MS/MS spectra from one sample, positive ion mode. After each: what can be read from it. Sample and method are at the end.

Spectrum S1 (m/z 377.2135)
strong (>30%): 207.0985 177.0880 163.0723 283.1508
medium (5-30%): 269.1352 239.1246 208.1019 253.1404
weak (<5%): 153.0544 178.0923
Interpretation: C14H28N6O6, [M+H]+, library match (level 2). SMILES COCN(CO)c1nc(N(COC)COC)nc(N(COC)COC)n1. RT 262 s.
Peak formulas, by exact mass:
  163.0723 = C6H7N6+
  177.0880 = C7H9N6+
  207.0985 = C8H11N6O+
  283.1508 = C11H19N6O3+ loss of C3H10O3

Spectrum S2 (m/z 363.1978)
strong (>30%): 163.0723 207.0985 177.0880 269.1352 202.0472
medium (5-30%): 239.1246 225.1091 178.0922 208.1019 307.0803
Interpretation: C13H27N6O6+; most likely C13H26N6O6 as [M+H]+. No structure assigned. Confidence 0.92. RT 262 s.
Ranked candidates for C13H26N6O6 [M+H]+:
  COCN(CO)c1nc(N(CO)COC)nc(N(COC)COC)n1 46%
  COCN(COC)c1nc(N(CO)CO)nc(N(COC)COC)n1 23%
  not listed 31%
Peak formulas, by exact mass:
  163.0723 = C6H7N6+
  177.0880 = C7H9N6+
  202.0472 = C8H10O6+•
  269.1352 = C10H17N6O3+ loss of C3H10O3

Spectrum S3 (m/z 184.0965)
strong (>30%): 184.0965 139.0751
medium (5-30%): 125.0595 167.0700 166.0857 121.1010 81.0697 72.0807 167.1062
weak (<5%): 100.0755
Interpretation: C9H14NO3+; most likely C9H13NO3 as [M+H]+. No structure assigned. Confidence 0.92. RT 263 s.
Ranked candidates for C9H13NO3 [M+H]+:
  3-Aipta, CC(=O)C1=C(O)C(C(C)C)NC1=O 20%
  not listed 80%
Peak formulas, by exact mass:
  72.0807 = C4H10N+
  81.0697 = C6H9+
  100.0755 = C5H10NO+ loss of C4H4O2
  125.0595 = C7H9O2+ loss of C2H5NO
  139.0751 = C8H11O2+ loss of CH3NO
  166.0857 = C9H12NO2+ loss of H2O
  167.0700 = C9H11O3+ loss of NH3
  184.0965 = precursor

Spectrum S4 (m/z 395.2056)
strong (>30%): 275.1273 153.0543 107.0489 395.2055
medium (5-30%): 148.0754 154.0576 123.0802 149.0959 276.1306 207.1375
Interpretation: C21H31O7+; most likely C21H30O7 as [M+H]+. No structure assigned. Confidence 0.90. RT 264 s.
Ranked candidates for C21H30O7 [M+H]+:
  Emerone C, Cc1oc(=O)c2c(c1C)OC1(C)C(C2)C(C)C(C)(O)OC1C(O)C(=O)C(C)C 38%
  not listed 62%
Peak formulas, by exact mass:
  107.0489 = C7H7O+
  123.0802 = C8H11O+
  149.0959 = C10H13O+
  153.0543 = C8H9O3+
  207.1375 = C13H19O2+
  275.1273 = C16H19O4+
  395.2055 = precursor

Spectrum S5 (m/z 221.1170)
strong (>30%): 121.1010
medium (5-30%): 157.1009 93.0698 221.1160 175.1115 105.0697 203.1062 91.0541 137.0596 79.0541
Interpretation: The ion is C13H17O3+. Confidence 1.00. RT 266 s.
Peak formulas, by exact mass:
  79.0541 = C6H7+
  91.0541 = C7H7+
  93.0698 = C7H9+
  105.0697 = C8H9+
  121.1010 = C9H13+
  137.0596 = C8H9O2+ loss of C5H8O
  157.1009 = C12H13+ loss of CH2O2 + H2O
  175.1115 = C12H15O+ loss of CH2O2
  203.1062 = C13H15O2+ loss of H2O
  221.1160 = precursor

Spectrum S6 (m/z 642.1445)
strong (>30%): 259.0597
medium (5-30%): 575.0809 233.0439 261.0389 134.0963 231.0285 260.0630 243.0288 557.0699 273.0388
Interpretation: The ion is C30H28NO15+. Confidence 0.91. RT 266 s.
Peak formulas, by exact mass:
  134.0963 = C9H12N+
  231.0285 = C12H7O5+
  233.0439 = C12H9O5+
  243.0288 = C13H7O5+
  259.0597 = C14H11O5+
  261.0389 = C13H9O6+
  273.0388 = C14H9O6+
  557.0699 = C29H17O12+ loss of CH11NO3
  575.0809 = C29H19O13+ loss of CH9NO2

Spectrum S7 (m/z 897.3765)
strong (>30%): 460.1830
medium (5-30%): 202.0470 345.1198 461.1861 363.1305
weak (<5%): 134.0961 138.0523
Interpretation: Unassigned. RT 267 s.

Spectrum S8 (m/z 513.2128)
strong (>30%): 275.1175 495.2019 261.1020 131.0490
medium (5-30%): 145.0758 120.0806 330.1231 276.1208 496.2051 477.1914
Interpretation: C29H29N4O5+; most likely C29H28N4O5 as [M+H]+. No structure assigned. Likely class: Carboxylic acids and derivatives. Confidence 0.99. RT 270 s.
Peak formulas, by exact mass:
  120.0806 = C8H10N+
  131.0490 = C9H7O+
  145.0758 = C9H9N2+
  261.1020 = C17H13N2O+
  275.1175 = C18H15N2O+
  330.1231 = C20H16N3O2+
  477.1914 = C29H25N4O3+ loss of 2 H2O
  495.2019 = C29H27N4O4+ loss of H2O

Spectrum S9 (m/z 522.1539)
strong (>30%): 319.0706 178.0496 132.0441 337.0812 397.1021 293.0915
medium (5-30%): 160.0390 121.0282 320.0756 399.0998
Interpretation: No annotation. RT 271 s.

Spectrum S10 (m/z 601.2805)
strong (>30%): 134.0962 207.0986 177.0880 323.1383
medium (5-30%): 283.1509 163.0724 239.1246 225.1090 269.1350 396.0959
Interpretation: Unassigned. RT 273 s.

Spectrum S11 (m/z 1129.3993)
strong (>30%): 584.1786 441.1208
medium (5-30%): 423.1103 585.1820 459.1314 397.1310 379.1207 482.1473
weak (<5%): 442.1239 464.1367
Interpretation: Not annotated. RT 273 s.

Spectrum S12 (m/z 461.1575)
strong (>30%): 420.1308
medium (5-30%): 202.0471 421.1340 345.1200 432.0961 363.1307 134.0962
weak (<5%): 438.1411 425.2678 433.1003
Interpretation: Unknown. RT 275 s.

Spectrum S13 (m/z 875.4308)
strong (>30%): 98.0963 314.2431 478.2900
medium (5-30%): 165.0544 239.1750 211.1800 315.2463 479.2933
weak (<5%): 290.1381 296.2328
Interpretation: Not annotated. RT 277 s.

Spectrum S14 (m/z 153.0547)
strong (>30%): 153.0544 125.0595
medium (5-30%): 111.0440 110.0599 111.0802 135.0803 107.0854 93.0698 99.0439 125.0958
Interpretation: The ion is C8H9O3+. Confidence 1.00. RT 279 s.
Peak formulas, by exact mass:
  99.0439 = C5H7O2+ loss of C3H2O
  111.0440 = C6H7O2+ loss of C2H2O
  125.0595 = C7H9O2+ loss of CO
  153.0544 = precursor

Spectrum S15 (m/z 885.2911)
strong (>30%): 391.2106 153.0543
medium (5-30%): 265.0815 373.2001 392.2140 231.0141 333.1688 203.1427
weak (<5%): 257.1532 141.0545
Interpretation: No confident match or formula. RT 279 s.

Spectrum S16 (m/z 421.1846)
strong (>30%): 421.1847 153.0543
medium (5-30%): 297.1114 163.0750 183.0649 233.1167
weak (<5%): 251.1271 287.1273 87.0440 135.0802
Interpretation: C22H29O8+; most likely C22H28O8 as [M+H]+. No structure assigned. Confidence 0.94. RT 280 s.
Ranked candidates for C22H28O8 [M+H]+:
  Emerone A, Cc1oc(=O)c2c(c1C)OC1(C)C(O)C(=O)C3(O)C(C)(C)C(=O)CC3(O)C(C)C1C2 21%
  Aspertetranone C, Cc1oc(=O)c2c(c1C)OC1(C)C(C2)C(C)C2(O)CC(=O)C(C)(C)C(=O)C2(O)C1O 13%
  not listed 66%
Peak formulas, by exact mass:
  87.0440 = C4H7O2+
  135.0802 = C9H11O+
  153.0543 = C8H9O3+
  163.0750 = C10H11O2+
  183.0649 = C9H11O4+
  233.1167 = C14H17O3+
  251.1271 = C14H19O4+
  287.1273 = C17H19O4+
  421.1847 = precursor

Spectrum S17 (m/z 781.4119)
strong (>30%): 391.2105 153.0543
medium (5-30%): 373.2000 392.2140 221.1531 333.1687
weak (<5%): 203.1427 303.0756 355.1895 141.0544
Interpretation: Unassigned. RT 281 s.

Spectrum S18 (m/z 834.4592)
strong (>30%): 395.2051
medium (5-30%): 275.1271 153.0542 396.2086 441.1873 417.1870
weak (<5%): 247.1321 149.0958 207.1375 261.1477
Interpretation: No confident match or formula. RT 282 s.

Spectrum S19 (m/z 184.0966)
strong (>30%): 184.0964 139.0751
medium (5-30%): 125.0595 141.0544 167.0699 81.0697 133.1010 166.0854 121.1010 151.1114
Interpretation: C9H14NO3+; most likely C9H13NO3 as [M+H]+. No structure assigned. Confidence 0.91. RT 285 s.
Ranked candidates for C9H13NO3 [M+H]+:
  3-Aipta, CC(=O)C1=C(O)C(C(C)C)NC1=O 19%
  not listed 81%
Peak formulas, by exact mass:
  81.0697 = C6H9+
  125.0595 = C7H9O2+ loss of C2H5NO
  139.0751 = C8H11O2+ loss of CH3NO
  141.0544 = C7H9O3+ loss of C2H5N
  166.0854 = C9H12NO2+ loss of H2O
  167.0699 = C9H11O3+ loss of NH3
  184.0964 = precursor

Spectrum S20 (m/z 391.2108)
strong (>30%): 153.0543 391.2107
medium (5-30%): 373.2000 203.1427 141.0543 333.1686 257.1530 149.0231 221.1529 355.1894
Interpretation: The ion is C22H31O6+. Confidence 1.00. RT 289 s.
Peak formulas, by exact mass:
  141.0543 = C7H9O3+
  149.0231 = C8H5O3+
  153.0543 = C8H9O3+
  203.1427 = C14H19O+
  221.1529 = C14H21O2+
  257.1530 = C17H21O2+
  333.1686 = C19H25O5+ loss of C3H6O
  355.1894 = C22H27O4+ loss of 2 H2O
  373.2000 = C22H29O5+ loss of H2O
  391.2107 = precursor

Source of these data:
Study organism: Alternaria
MS platform: Q Exactive
Material: fungal culture extract
Extract: ethyl acetate
Method: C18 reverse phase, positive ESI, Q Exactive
Time: 3 weeks
Title: Chemical and Genetic Fungal Diversity
Tags: LCMS, ALTERNARIA
Repository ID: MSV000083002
